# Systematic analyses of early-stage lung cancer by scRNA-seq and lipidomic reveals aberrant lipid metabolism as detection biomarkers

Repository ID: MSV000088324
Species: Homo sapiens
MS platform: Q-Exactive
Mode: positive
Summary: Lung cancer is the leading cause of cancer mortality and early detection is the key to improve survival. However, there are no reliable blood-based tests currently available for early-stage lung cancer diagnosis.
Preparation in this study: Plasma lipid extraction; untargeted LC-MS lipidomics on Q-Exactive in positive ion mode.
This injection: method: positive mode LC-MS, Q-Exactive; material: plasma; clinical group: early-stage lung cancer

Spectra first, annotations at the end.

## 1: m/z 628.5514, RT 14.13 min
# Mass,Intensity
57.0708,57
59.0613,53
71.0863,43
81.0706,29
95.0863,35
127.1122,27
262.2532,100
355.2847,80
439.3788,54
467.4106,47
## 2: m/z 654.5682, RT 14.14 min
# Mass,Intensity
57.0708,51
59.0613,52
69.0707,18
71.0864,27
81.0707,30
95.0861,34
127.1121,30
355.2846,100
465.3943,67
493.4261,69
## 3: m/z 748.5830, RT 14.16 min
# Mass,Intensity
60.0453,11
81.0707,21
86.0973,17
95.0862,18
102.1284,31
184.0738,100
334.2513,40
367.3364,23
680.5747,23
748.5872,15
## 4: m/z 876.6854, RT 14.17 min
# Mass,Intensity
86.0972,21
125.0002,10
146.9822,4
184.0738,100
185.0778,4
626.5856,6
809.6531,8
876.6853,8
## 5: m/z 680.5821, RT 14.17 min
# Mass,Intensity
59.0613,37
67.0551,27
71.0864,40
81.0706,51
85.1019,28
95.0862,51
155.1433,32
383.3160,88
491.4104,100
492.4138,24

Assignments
1 (628.5514): Ion formula C37H74NO6+; adduct and structure open. Likely class: Glycerolipids.
2 (654.5682): Level 3: TG 36:1 | C39H72O6 | [M+NH4]+. Sum composition; the individual chains are not resolved.
3 (748.5830): phosphatidylcholine; PC 33:0; C41H82NO8P; [M+H]+.
4 (876.6854): Fragments: 125.0002 C2H6O4P+, 86.0972 C5H12N+. Lipid PC O-44:6 (C52H94NO7P, [M+H]+); chains and positions are not fixed.
5 (680.5821): Ion formula C41H78NO6+; adduct and structure open.
